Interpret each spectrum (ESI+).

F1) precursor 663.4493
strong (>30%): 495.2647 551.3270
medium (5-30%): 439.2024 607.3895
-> C42H63O4P, seen as [M+H]+. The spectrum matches Tris(2,4-di-tert-butylphenyl)phosphate, CC(C)(C)c1ccc(OP(=O)(Oc2ccc(C(C)(C)C)cc2C(C)(C)C)Oc2ccc(C(C)(C)C)cc2C(C)(C)C)c(C(C)(C)C)c1 (MSI level 2). Retention 3653 s.
Assigned peaks: 607.3895 = C38H56O4P+ (loss of C4H8); 551.3270 = C34H48O4P+; 495.2647 = C30H40O4P+; 439.2024 = C26H32O4P+

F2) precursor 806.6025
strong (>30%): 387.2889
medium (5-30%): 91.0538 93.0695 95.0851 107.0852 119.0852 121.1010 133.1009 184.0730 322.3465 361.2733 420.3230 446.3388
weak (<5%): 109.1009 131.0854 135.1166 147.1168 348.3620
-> Ion formula C47H85NO7P+; adduct and structure open. Likely class: Glycerophospholipids. Retention 3701 s.
Assigned peaks: 446.3388 = C24H49NO4P+; 420.3230 = C22H47NO4P+; 387.2889 = C25H39O3+; 361.2733 = C23H37O3+; 322.3465 = C22H44N+; 184.0730 = C5H15NO4P+; 135.1166 = C10H15+; 133.1009 = C10H13+; 131.0854 = C10H11+; 121.1010 = C9H13+; 119.0852 = C9H11+; 107.0852 = C8H11+; 95.0851 = C7H11+; 93.0695 = C7H9+; 91.0538 = C7H7+

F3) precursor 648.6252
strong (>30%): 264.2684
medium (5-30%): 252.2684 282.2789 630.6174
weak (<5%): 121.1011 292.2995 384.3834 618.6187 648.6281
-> Fragments are those of a ceramide. Mass fits Cer 18:1;O2/24:1, C42H81NO3, as [M+H]+. Double-bond positions are not determined. Retention 3767 s.
Assigned peaks: 648.6281 = C42H82NO3+ (precursor); 630.6174 = C42H80NO2+ (loss of H2O); 282.2789 = C18H36NO+; 264.2684 = C18H34N+; 252.2684 = C17H34N+

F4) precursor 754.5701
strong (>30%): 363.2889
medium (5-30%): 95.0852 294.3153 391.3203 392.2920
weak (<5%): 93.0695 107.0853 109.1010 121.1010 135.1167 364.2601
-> Ion formula C43H81NO7P+; adduct and structure open. Likely class: Glycerophospholipids. Retention 3567 s.
Assigned peaks: 392.2920 = C20H43NO4P+; 391.3203 = C25H43O3+; 363.2889 = C23H39O3+; 294.3153 = C20H40N+; 95.0852 = C7H11+

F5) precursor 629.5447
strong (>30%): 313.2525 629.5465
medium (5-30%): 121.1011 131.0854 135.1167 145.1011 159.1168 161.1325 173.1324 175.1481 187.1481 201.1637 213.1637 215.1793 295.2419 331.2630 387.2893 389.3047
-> Ion formula C41H73O4+; adduct and structure open. Likely class: Glycerolipids. Retention 3719 s.
Assigned peaks: 629.5465 = C41H73O4+ (precursor); 389.3047 = C25H41O3+; 387.2893 = C25H39O3+; 331.2630 = C22H35O2+; 313.2525 = C22H33O+; 295.2419 = C22H31+; 215.1793 = C16H23+; 213.1637 = C16H21+; 201.1637 = C15H21+; 187.1481 = C14H19+; 175.1481 = C13H19+; 173.1324 = C13H17+; 161.1325 = C12H17+; 159.1168 = C12H15+; 145.1011 = C11H13+; 135.1167 = C10H15+; 131.0854 = C10H11+; 121.1011 = C9H13+

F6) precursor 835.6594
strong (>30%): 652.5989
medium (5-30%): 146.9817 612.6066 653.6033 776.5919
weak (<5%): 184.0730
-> Likely formula C47H93N2O6P ([M+Na]+, ion C47H93N2NaO6P+). Likely class: Sphingolipids. Retention 3648 s.
Assigned peaks: 776.5919 = C44H84NNaO6P+ (loss of C3H9N); 146.9817 = C2H5NaO4P+

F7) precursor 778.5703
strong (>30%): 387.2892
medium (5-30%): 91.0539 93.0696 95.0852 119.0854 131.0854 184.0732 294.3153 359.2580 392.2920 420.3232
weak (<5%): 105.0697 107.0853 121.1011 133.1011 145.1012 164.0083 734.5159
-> Ion formula C45H81NO7P+; adduct and structure open. Likely class: Glycerophospholipids. Retention 3579 s.
Assigned peaks: 420.3232 = C22H47NO4P+; 392.2920 = C20H43NO4P+; 387.2892 = C25H39O3+; 359.2580 = C23H35O3+; 294.3153 = C20H40N+; 184.0732 = C5H15NO4P+; 145.1012 = C11H13+; 133.1011 = C10H13+; 131.0854 = C10H11+; 121.1011 = C9H13+; 119.0854 = C9H11+; 107.0853 = C8H11+; 105.0697 = C8H9+; 95.0852 = C7H11+; 93.0696 = C7H9+; 91.0539 = C7H7+

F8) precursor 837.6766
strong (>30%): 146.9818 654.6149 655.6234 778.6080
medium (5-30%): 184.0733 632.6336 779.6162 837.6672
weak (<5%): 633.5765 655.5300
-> Likely formula C47H95N2O6P ([M+Na]+, ion C47H95N2NaO6P+). Likely class: Sphingolipids. Retention 3699 s.
Assigned peaks: 778.6080 = C44H86NNaO6P+ (loss of C3H9N); 146.9818 = C2H5NaO4P+

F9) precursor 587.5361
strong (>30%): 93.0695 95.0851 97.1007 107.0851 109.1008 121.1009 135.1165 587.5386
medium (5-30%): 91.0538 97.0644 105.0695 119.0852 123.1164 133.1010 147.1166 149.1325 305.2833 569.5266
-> Tentative composition C39H71O3+. Retention 3482 s.
Assigned peaks: 587.5386 = C39H71O3+ (precursor); 569.5266 = C39H69O2+ (loss of H2O); 305.2833 = C21H37O+; 149.1325 = C11H17+; 147.1166 = C11H15+; 135.1165 = C10H15+; 133.1010 = C10H13+; 123.1164 = C9H15+; 121.1009 = C9H13+; 119.0852 = C9H11+; 109.1008 = C8H13+; 107.0851 = C8H11+; 105.0695 = C8H9+; 97.1007 = C7H13+; 97.0644 = C6H9O+; 95.0851 = C7H11+; 93.0695 = C7H9+; 91.0538 = C7H7+

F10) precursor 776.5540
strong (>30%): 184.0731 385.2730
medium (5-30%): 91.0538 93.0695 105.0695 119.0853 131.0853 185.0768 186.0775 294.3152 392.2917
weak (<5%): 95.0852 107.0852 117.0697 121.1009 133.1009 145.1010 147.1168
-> Ion formula C45H79NO7P+; adduct and structure open. Retention 3478 s.
Assigned peaks: 392.2917 = C20H43NO4P+; 385.2730 = C25H37O3+; 294.3152 = C20H40N+; 184.0731 = C5H15NO4P+; 133.1009 = C10H13+; 131.0853 = C10H11+; 119.0853 = C9H11+; 107.0852 = C8H11+; 105.0695 = C8H9+; 95.0852 = C7H11+; 93.0695 = C7H9+; 91.0538 = C7H7+

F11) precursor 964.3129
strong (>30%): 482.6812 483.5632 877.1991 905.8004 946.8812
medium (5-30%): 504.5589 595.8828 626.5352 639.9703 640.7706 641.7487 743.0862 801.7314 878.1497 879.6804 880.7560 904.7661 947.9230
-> Unknown. Retention 3725 s.

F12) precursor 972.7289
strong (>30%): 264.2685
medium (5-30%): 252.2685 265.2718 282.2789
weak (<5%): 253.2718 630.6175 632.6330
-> Likely formula C54H101NO13 ([M+H]+, ion C54H102NO13+). Likely class: Sphingolipids. Retention 3701 s.
Assigned peaks: 282.2789 = C18H36NO+; 264.2685 = C18H34N+; 252.2685 = C17H34N+

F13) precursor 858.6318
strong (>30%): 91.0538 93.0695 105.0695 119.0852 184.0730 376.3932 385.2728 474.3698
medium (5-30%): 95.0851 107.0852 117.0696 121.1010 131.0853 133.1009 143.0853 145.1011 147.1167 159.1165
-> Ion formula C51H89NO7P+; adduct and structure open. Likely class: Glycerophospholipids. Retention 3783 s.
Assigned peaks: 474.3698 = C26H53NO4P+; 385.2728 = C25H37O3+; 376.3932 = C26H50N+; 184.0730 = C5H15NO4P+; 159.1165 = C12H15+; 147.1167 = C11H15+; 145.1011 = C11H13+; 143.0853 = C11H11+; 133.1009 = C10H13+; 131.0853 = C10H11+; 121.1010 = C9H13+; 119.0852 = C9H11+; 117.0696 = C9H9+; 107.0852 = C8H11+; 105.0695 = C8H9+; 95.0851 = C7H11+; 93.0695 = C7H9+; 91.0538 = C7H7+

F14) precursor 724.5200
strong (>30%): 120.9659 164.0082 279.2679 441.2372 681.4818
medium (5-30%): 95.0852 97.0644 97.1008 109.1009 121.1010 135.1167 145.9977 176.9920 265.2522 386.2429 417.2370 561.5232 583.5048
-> Likely formula C39H76NO7P ([M+Na]+, ion C39H76NNaO7P+). Retention 3463 s.
Assigned peaks: 681.4818 = C37H71NaO7P+ (loss of C2H5N); 583.5048 = C37H68NaO3+; 441.2372 = C21H39NaO6P+; 417.2370 = C19H39NaO6P+; 386.2429 = C18H38NNaO4P+; 279.2679 = C19H35O+; 265.2522 = C18H33O+; 176.9920 = C3H7NaO5P+; 164.0082 = C2H8NNaO4P+; 145.9977 = C2H6NNaO3P+; 135.1167 = C10H15+; 121.1010 = C9H13+; 109.1009 = C8H13+; 97.1008 = C7H13+; 97.0644 = C6H9O+; 95.0852 = C7H11+

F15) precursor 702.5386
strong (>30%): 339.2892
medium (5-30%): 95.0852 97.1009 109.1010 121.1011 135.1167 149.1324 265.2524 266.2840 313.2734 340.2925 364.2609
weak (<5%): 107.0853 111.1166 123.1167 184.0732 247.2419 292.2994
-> Likely formula C39H76NO7P ([M+H]+, ion C39H77NO7P+). Likely class: Glycerophospholipids. Retention 3451 s.
Assigned peaks: 364.2609 = C18H39NO4P+; 339.2892 = C21H39O3+; 313.2734 = C19H37O3+; 266.2840 = C18H36N+; 265.2524 = C18H33O+; 184.0732 = C5H15NO4P+; 149.1324 = C11H17+; 135.1167 = C10H15+; 121.1011 = C9H13+; 109.1010 = C8H13+; 97.1009 = C7H13+; 95.0852 = C7H11+

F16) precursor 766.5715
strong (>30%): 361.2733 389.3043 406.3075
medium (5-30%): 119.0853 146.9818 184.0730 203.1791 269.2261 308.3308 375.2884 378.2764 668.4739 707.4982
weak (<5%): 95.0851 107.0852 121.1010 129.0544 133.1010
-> Ion formula C44H81NO7P+; adduct and structure open. Likely class: Glycerophospholipids. Retention 3545 s.
Assigned peaks: 707.4982 = C41H72O7P+ (loss of C3H9N); 668.4739 = C38H69O7P+•; 406.3075 = C21H45NO4P+; 389.3043 = C25H41O3+; 378.2764 = C19H41NO4P+; 375.2884 = C24H39O3+; 361.2733 = C23H37O3+; 308.3308 = C21H42N+; 269.2261 = C20H29+; 203.1791 = C15H23+; 184.0730 = C5H15NO4P+; 133.1010 = C10H13+; 129.0544 = C6H9O3+; 121.1010 = C9H13+; 119.0853 = C9H11+; 107.0852 = C8H11+

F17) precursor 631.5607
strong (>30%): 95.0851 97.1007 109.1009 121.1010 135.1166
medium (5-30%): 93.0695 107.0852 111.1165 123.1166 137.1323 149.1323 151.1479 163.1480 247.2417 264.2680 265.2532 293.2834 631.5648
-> Tentative composition C41H75O4+. Retention 3550 s.
Assigned peaks: 631.5648 = C41H75O4+ (precursor); 293.2834 = C20H37O+; 265.2532 = C18H33O+; 247.2417 = C18H31+; 163.1480 = C12H19+; 151.1479 = C11H19+; 149.1323 = C11H17+; 137.1323 = C10H17+; 135.1166 = C10H15+; 123.1166 = C9H15+; 121.1010 = C9H13+; 111.1165 = C8H15+; 109.1009 = C8H13+; 107.0852 = C8H11+; 97.1007 = C7H13+; 95.0851 = C7H11+; 93.0695 = C7H9+

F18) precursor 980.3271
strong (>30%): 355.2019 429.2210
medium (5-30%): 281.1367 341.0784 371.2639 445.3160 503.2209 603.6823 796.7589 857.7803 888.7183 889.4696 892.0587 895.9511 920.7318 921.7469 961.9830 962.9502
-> Not annotated. Retention 3730 s.

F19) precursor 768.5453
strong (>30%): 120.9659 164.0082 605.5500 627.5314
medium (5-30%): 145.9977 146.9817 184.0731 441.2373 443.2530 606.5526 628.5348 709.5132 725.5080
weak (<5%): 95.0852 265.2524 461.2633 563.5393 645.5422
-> Ion formula C41H80NNaO8P+; adduct and structure open. Likely class: Glycerophospholipids. Retention 3540 s.
Assigned peaks: 725.5080 = C39H75NaO8P+ (loss of C2H5N); 627.5314 = C39H72NaO4+; 461.2633 = C21H43NaO7P+; 443.2530 = C21H41NaO6P+; 441.2373 = C21H39NaO6P+; 265.2524 = C18H33O+; 164.0082 = C2H8NNaO4P+; 146.9817 = C2H5NaO4P+; 145.9977 = C2H6NNaO3P+

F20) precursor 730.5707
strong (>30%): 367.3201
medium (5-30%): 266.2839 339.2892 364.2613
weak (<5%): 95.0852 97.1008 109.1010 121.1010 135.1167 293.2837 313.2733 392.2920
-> Ion formula C41H81NO7P+; adduct and structure open. Retention 3617 s.
Assigned peaks: 367.3201 = C23H43O3+; 364.2613 = C18H39NO4P+; 339.2892 = C21H39O3+; 266.2839 = C18H36N+

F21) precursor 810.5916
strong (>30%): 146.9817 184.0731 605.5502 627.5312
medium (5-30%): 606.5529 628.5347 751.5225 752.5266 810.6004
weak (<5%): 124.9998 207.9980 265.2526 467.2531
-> Tentative: PC 36:1 (C44H86NO8P, [M+Na]+). Sum composition; the individual chains are not resolved. Belongs to phosphatidylcholine. Retention 3558 s.
Assigned peaks: 810.6004 = C44H86NNaO8P+ (precursor); 751.5225 = C41H77NaO8P+ (loss of C3H9N); 605.5502 = C39H73O4+; 146.9817 = C2H5NaO4P+

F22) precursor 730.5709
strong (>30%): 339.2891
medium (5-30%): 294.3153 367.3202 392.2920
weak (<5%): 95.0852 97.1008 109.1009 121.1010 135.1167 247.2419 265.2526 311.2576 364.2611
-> Ion formula C41H81NO7P+; adduct and structure open. Likely class: Glycerophospholipids. Retention 3679 s.
Assigned peaks: 392.2920 = C20H43NO4P+; 367.3202 = C23H43O3+; 339.2891 = C21H39O3+; 294.3153 = C20H40N+

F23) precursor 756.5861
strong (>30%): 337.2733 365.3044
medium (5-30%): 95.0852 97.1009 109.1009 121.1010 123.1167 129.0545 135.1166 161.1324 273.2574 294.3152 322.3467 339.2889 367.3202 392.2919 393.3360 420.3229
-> Ion formula C43H83NO7P+; adduct and structure open. Likely class: Glycerophospholipids. Retention 3695 s.
Assigned peaks: 420.3229 = C22H47NO4P+; 393.3360 = C25H45O3+; 392.2919 = C20H43NO4P+; 367.3202 = C23H43O3+; 365.3044 = C23H41O3+; 339.2889 = C21H39O3+; 337.2733 = C21H37O3+; 322.3467 = C22H44N+; 294.3152 = C20H40N+; 273.2574 = C20H33+; 161.1324 = C12H17+; 135.1166 = C10H15+; 129.0545 = C6H9O3+; 123.1167 = C9H15+; 121.1010 = C9H13+; 109.1009 = C8H13+; 97.1009 = C7H13+; 95.0852 = C7H11+

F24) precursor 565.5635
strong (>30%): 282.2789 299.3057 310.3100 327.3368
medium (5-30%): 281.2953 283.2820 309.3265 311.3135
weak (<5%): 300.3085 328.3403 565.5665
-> Ion formula C36H73N2O2+; adduct and structure open. Likely class: Fatty Acyls. Retention 3616 s.
Assigned peaks: 565.5665 = C36H73N2O2+ (precursor); 327.3368 = C20H43N2O+; 310.3100 = C20H40NO+; 309.3265 = C20H41N2+; 299.3057 = C18H39N2O+; 282.2789 = C18H36NO+; 281.2953 = C18H37N2+

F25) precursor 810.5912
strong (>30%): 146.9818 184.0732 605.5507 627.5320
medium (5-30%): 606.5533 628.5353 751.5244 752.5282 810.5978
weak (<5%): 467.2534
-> C44H86NO8P, [M+Na]+: PC 36:1 or an isomer (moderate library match). Retention 3497 s.
Assigned peaks: 810.5978 = C44H86NNaO8P+ (precursor); 751.5244 = C41H77NaO8P+ (loss of C3H9N); 605.5507 = C39H73O4+; 146.9818 = C2H5NaO4P+

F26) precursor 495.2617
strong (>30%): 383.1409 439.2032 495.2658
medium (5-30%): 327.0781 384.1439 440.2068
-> Ion formula C30H40O4P+; adduct and structure open. Likely class: Organic phosphoric acids and derivatives. May be an in-source fragment. Retention 3530 s.
Assigned peaks: 495.2658 = C30H40O4P+ (precursor); 439.2032 = C26H32O4P+ (loss of C4H8); 383.1409 = C22H24O4P+; 327.0781 = C18H16O4P+

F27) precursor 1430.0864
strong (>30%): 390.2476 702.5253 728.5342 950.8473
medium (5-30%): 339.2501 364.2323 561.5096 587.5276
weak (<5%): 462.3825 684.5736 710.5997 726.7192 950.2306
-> No annotation. Retention 3473 s.

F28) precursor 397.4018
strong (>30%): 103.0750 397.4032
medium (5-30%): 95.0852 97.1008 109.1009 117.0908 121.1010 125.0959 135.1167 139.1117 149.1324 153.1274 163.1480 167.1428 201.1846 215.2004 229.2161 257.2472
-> Tentative composition C26H53O2+. Likely class: Fatty Acyls. Retention 3680 s.
Assigned peaks: 397.4032 = C26H53O2+ (precursor); 257.2472 = C16H33O2+; 229.2161 = C14H29O2+; 215.2004 = C13H27O2+; 201.1846 = C12H25O2+; 167.1428 = C11H19O+; 163.1480 = C12H19+; 153.1274 = C10H17O+; 149.1324 = C11H17+; 139.1117 = C9H15O+; 135.1167 = C10H15+; 125.0959 = C8H13O+; 121.1010 = C9H13+; 117.0908 = C6H13O2+; 109.1009 = C8H13+; 103.0750 = C5H11O2+; 97.1008 = C7H13+; 95.0852 = C7H11+

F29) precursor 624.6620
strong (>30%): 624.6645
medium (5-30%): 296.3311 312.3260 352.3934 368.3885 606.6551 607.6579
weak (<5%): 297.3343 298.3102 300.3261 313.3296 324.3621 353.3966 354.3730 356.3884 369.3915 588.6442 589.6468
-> Likely formula C41H85NO2 ([M+H]+, ion C41H86NO2+). Retention 3756 s.
Assigned peaks: 624.6645 = C41H86NO2+ (precursor); 606.6551 = C41H84NO+ (loss of H2O); 588.6442 = C41H82N+ (loss of 2 H2O); 368.3885 = C24H50NO+; 356.3884 = C23H50NO+; 354.3730 = C23H48NO+; 352.3934 = C24H50N+; 324.3621 = C22H46N+; 312.3260 = C20H42NO+; 300.3261 = C19H42NO+; 298.3102 = C19H40NO+; 296.3311 = C20H42N+

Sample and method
Organism or sample type: Homo sapiens
Instrument: LTQ Orbitrap Velos
Preparation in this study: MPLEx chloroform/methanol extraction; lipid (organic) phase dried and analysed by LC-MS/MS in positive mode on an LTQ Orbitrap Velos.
Treatment: mock infection
Time: 18 hours
Method: lipidomics, positive mode
Material: Calu-3 2B4 cells
Study: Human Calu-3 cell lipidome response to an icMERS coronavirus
